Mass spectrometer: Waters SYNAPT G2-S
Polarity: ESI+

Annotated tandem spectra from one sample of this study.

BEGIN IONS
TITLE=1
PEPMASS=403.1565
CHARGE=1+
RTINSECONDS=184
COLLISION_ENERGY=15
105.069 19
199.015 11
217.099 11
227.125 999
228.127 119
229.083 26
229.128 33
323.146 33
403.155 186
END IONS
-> Ion formula C16H28NaO10+; adduct and structure open. Estimated probability 0.95.
Assigned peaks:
  227.125 = C10H20NaO4+
  403.155 = C16H28NaO10+ (precursor)

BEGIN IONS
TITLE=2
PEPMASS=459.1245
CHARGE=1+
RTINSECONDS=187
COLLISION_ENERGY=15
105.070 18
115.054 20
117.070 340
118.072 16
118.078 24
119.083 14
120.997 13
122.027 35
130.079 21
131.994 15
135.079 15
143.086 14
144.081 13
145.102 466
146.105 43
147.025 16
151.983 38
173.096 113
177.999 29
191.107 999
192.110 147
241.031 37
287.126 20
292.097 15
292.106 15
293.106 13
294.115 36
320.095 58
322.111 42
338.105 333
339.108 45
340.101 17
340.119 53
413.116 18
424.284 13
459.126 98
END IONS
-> Ion C19H27N2O7S2+, likely [M+H]+ of C19H26N2O7S2; structure open. Estimated probability 0.97.
Ranked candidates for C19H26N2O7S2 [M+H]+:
  CC(Cc1ccc(C(C)C(=O)NC(CSSCC(N)C(=O)O)C(=O)O)cc1)C(=O)O (in silico) (17%)
  something else (83%)
Assigned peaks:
  117.070 = C9H9+
  145.102 = C11H13+
  173.096 = C12H13O+
  191.107 = C12H15O2+
  320.095 = C16H18NO4S+
  322.111 = C16H20NO4S+
  338.105 = C16H20NO5S+
  459.126 = C19H27N2O7S2+ (precursor)

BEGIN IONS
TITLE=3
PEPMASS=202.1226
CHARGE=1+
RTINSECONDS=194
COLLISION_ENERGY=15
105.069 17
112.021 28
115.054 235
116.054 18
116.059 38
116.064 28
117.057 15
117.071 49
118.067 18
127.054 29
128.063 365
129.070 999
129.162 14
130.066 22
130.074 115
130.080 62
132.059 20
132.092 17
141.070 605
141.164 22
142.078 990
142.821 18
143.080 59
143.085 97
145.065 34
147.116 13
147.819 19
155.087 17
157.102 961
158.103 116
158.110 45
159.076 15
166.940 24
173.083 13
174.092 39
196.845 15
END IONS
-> Ion formula C13H16NO+; adduct and structure open. Estimated probability 0.99.
Assigned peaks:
  115.054 = C9H7+ loss of C4H9NO
  117.071 = C9H9+ loss of C4H7NO
  129.070 = C10H9+ loss of C3H7NO
  141.070 = C11H9+ loss of C2H7NO
  143.085 = C11H11+ loss of C2H5NO
  157.102 = C12H13+ loss of CH3NO

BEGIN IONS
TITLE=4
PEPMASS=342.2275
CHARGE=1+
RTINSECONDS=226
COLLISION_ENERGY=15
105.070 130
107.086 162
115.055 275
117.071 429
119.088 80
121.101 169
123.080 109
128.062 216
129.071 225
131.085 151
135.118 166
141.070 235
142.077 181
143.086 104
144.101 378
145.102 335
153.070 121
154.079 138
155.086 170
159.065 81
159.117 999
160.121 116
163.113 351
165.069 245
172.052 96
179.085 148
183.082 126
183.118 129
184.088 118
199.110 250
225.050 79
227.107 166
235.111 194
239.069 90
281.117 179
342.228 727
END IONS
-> Ion formula C18H32NO5+; adduct and structure open. Estimated probability 0.93.
Assigned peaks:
  105.070 = C8H9+
  107.086 = C8H11+
  115.055 = C9H7+
  117.071 = C9H9+
  121.101 = C9H13+
  123.080 = C8H11O+
  129.071 = C10H9+
  131.085 = C10H11+
  135.118 = C10H15+
  141.070 = C11H9+
  143.086 = C11H11+
  144.101 = C7H14NO2+
  145.102 = C11H13+
  153.070 = C12H9+
  155.086 = C12H11+
  159.065 = C7H11O4+
  159.117 = C12H15+
  163.113 = C11H15O+
  165.069 = C13H9+
  179.085 = C14H11+
  183.082 = C13H11O+
  183.118 = C14H15+
  342.228 = C18H32NO5+ (precursor)

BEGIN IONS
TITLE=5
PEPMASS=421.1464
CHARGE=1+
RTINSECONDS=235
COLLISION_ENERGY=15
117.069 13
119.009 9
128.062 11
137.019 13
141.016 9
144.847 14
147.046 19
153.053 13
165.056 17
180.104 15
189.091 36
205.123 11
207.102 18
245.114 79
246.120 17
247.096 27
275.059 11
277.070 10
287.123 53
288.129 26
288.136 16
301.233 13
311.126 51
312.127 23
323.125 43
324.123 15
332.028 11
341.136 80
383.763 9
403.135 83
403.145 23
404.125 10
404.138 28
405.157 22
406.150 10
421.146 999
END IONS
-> Ion C19H26NaO9+, likely [M+Na]+ of C19H26O9; structure open. This ion alone may not settle the call. Estimated probability 0.91.
Assigned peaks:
  119.009 = C5H4NaO2+
  141.016 = C4H6NaO4+
  153.053 = C6H10NaO3+
  165.056 = C9H9O3+
  189.091 = C12H13O2+
  205.123 = C13H17O2+
  207.102 = C12H15O3+
  245.114 = C13H18NaO3+
  311.126 = C17H20NaO4+
  341.136 = C18H22NaO5+ loss of CH4O4
  403.135 = C19H24NaO8+ loss of H2O
  421.146 = C19H26NaO9+ (precursor)

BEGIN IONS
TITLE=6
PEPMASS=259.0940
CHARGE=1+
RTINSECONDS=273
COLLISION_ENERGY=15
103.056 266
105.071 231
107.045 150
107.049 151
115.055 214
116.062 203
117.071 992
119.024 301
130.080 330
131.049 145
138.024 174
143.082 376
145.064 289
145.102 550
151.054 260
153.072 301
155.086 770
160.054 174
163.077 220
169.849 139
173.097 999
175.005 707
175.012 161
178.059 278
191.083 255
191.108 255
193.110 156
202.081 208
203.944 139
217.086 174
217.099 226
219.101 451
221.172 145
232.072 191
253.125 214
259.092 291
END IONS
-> Ion formula C13H16NaO4+; adduct and structure open. This ion alone may not settle the call. Estimated probability 0.98.
Assigned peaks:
  105.071 = C8H9+
  107.049 = C7H7O+
  115.055 = C9H7+
  117.071 = C9H9+
  131.049 = C9H7O+
  145.064 = C10H9O+
  145.102 = C11H13+
  151.054 = C12H7+
  155.086 = C12H11+
  173.097 = C12H13O+ loss of CH3NaO3
  191.108 = C12H15O2+ loss of CHNaO2
  217.086 = C13H13O3+ loss of H3NaO
  259.092 = C13H16NaO4+ (precursor)

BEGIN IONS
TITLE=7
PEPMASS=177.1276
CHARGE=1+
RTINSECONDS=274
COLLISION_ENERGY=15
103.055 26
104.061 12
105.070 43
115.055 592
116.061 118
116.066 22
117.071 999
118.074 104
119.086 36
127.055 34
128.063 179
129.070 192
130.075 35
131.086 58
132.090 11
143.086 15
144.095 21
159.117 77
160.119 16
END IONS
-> Ion formula C12H17O+; adduct and structure open. Estimated probability 1.00.
Assigned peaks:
  105.070 = C8H9+ loss of C4H8O
  115.055 = C9H7+ loss of C3H10O
  117.071 = C9H9+ loss of C3H8O
  129.070 = C10H9+ loss of C2H8O
  131.086 = C10H11+ loss of C2H6O
  159.117 = C12H15+ loss of H2O

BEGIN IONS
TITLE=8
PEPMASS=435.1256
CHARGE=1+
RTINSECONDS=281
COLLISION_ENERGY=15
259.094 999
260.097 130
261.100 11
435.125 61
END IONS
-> Ion C19H24NaO10+, likely [M+Na]+ of C19H24O10; structure open. This ion alone may not settle the call. Estimated probability 0.92.
Assigned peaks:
  259.094 = C13H16NaO4+
  435.125 = C19H24NaO10+ (precursor)

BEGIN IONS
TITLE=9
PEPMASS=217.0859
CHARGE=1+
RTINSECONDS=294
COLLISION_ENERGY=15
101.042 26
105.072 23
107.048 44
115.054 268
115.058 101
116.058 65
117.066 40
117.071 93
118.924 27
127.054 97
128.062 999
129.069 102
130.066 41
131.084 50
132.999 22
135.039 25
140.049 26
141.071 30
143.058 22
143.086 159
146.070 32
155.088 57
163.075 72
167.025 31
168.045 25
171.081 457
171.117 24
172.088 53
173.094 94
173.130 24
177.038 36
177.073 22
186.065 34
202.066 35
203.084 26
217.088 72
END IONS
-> Ion formula C13H13O3+; adduct and structure open. Estimated probability 1.00.
Assigned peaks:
  107.048 = C7H7O+
  115.054 = C9H7+
  117.071 = C9H9+
  127.054 = C10H7+ loss of C3H6O3
  129.069 = C10H9+ loss of C3H4O3
  131.084 = C10H11+ loss of C3H2O3
  143.086 = C11H11+ loss of C2H2O3
  163.075 = C10H11O2+ loss of C3H2O
  171.081 = C12H11O+ loss of CH2O2
  217.088 = C13H13O3+ (precursor)

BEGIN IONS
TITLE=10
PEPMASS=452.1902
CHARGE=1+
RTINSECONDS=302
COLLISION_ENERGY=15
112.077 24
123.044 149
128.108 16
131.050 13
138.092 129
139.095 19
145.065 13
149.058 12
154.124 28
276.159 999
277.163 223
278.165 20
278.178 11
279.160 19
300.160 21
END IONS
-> Ion C22H30NO9+, likely [M+H]+ of C22H29NO9; structure open. Estimated probability 0.93.
Ranked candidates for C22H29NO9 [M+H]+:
  O=C(O)C1OC(Oc2cc(CCC=CC(=O)N3CCCCC3)ccc2O)C(O)C(O)C1O (in silico) (8%)
  O=C(O)C1OC(Oc2ccc(CCC=CC(=O)N3CCCCC3)cc2O)C(O)C(O)C1O (in silico) (3%)
  something else (89%)
Assigned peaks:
  123.044 = C7H7O2+
  138.092 = C8H12NO+
  276.159 = C16H22NO3+

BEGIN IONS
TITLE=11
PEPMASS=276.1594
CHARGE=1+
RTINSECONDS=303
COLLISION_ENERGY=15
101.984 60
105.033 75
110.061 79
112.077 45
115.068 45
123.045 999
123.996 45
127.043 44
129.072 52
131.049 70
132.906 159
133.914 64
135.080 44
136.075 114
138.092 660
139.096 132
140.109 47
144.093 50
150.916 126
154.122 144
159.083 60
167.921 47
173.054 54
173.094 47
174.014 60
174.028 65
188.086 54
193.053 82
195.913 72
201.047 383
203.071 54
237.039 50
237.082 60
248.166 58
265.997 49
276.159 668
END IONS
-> Ion formula C16H22NO3+; adduct and structure open. Estimated probability 0.97.
Assigned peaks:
  105.033 = C7H5O+
  110.061 = C6H8NO+
  112.077 = C6H10NO+
  123.045 = C7H7O2+
  131.049 = C9H7O+
  135.080 = C9H11O+
  136.075 = C8H10NO+
  138.092 = C8H12NO+
  154.122 = C9H16NO+
  203.071 = C12H11O3+ loss of C4H11N
  248.166 = C15H22NO2+ loss of CO
  276.159 = C16H22NO3+ (precursor)

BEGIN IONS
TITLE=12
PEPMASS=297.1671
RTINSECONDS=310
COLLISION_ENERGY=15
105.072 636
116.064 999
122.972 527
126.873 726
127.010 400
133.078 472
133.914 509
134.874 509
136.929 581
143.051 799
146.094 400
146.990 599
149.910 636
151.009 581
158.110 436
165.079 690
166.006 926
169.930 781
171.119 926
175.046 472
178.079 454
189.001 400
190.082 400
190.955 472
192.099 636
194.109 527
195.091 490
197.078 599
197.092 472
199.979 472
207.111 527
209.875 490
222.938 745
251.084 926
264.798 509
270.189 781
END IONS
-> No confident match or formula.

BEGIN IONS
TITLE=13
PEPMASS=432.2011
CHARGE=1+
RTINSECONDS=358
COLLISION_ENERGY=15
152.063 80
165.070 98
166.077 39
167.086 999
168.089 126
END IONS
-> Level 2: Diphenhydramine N-glucuronide | C23H30NO7 | [M]+ | C[N+](C)(CCOC(c1ccccc1)c1ccccc1)C1OC(C(=O)O)C(O)C(O)C1O.
Assigned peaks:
  165.070 = C13H9+
  167.086 = C13H11+ from *C(c1ccccc1)c1ccccc1

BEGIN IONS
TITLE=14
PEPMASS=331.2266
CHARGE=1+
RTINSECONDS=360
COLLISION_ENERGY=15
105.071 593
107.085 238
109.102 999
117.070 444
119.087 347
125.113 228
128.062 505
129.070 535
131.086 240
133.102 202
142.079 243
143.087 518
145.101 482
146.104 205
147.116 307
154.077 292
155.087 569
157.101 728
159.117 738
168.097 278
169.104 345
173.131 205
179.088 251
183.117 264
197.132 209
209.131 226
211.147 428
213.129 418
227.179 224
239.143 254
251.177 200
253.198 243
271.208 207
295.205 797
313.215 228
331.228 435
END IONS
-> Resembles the [M+H]+ spectrum of Alfaxalone (CC(=O)C1CCC2C3CCC4CC(O)CCC4(C)C3C(=O)CC12C, m/z 333.2424); the precursor differs by -H2. 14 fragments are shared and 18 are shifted. Ion C21H31O3+, neutral C21H30O3. Treat the relationship as a lead only.
Assigned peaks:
  105.071 = C8H9+
  107.085 = C8H11+
  109.102 = C8H13+
  117.070 = C9H9+
  129.070 = C10H9+
  131.086 = C10H11+
  133.102 = C10H13+
  143.087 = C11H11+
  145.101 = C11H13+
  147.116 = C11H15+
  155.087 = C12H11+
  157.101 = C12H13+
  159.117 = C12H15+
  183.117 = C14H15+
  197.132 = C15H17+
  211.147 = C16H19+
  213.129 = C15H17O+
  227.179 = C17H23+
  253.198 = C19H25+ loss of C2H6O3
  295.205 = C21H27O+ loss of 2 H2O
  331.228 = C21H31O3+ (precursor)

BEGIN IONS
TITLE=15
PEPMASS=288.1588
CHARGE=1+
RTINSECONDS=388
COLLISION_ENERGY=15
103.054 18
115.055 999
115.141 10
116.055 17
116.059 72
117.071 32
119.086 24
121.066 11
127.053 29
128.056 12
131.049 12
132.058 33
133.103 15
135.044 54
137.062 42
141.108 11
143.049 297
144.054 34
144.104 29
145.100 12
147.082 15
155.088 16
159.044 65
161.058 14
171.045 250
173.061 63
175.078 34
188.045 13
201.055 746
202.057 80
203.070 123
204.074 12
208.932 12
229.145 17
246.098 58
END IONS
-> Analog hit: Piperyline | O=C(C=CC=Cc1ccc2c(c1)OCO2)N1CCCC1 | [M+H]+ | delta +16.0313 | +CH4. (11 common, 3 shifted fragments) Ion C17H22NO3+, neutral C17H21NO3. Treat the relationship as a lead only.
Assigned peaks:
  103.054 = C8H7+
  115.055 = C9H7+
  117.071 = C9H9+
  119.086 = C9H11+
  121.066 = C8H9O+
  131.049 = C9H7O+
  133.103 = C10H13+
  135.044 = C8H7O2+
  143.049 = C10H7O+
  159.044 = C10H7O2+
  171.045 = C11H7O2+
  173.061 = C11H9O2+
  201.055 = C12H9O3+ loss of C5H13N

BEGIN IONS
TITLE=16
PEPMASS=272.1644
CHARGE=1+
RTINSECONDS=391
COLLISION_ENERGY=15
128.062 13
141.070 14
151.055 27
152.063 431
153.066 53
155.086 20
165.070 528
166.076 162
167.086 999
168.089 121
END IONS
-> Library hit: Diphenhydramine-N-oxide; C17H21NO2; [M+H]+; C[N+](C)([O-])CCOC(c1ccccc1)c1ccccc1.
Assigned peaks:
  141.070 = C11H9+
  155.086 = C12H11+
  167.086 = C13H11+ from *C(c1ccccc1)c1ccccc1

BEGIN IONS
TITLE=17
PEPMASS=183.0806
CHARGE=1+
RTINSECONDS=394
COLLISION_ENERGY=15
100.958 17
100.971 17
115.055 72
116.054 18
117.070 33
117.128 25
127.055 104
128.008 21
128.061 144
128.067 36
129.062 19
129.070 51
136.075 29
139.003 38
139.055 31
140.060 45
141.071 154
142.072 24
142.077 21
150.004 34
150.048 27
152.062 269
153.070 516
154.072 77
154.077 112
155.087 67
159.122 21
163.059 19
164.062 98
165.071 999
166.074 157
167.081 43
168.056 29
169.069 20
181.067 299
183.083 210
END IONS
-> Ion formula C13H11O+; adduct and structure open. Estimated probability 0.99.
Assigned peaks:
  115.055 = C9H7+ loss of C4H4O
  127.055 = C10H7+ loss of C3H4O
  129.070 = C10H9+ loss of C3H2O
  141.071 = C11H9+ loss of C2H2O
  153.070 = C12H9+ loss of CH2O
  155.087 = C12H11+ loss of CO
  165.071 = C13H9+ loss of H2O
  183.083 = C13H11O+ (precursor)

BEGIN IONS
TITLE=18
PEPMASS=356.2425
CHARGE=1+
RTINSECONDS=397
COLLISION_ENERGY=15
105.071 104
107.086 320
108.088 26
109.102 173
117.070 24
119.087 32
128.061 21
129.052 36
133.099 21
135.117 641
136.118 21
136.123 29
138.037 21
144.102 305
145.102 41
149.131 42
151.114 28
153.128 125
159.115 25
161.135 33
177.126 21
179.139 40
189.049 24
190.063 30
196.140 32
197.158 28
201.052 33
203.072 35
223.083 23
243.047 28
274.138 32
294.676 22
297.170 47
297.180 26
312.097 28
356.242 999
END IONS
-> Ion formula C19H34NO5+; adduct and structure open. This ion alone may not settle the call. Estimated probability 0.94.
Assigned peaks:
  105.071 = C8H9+
  107.086 = C8H11+
  109.102 = C8H13+
  119.087 = C9H11+
  135.117 = C10H15+
  144.102 = C7H14NO2+
  149.131 = C11H17+
  153.128 = C10H17O+
  297.170 = C16H25O5+ loss of C3H9N
  356.242 = C19H34NO5+ (precursor)
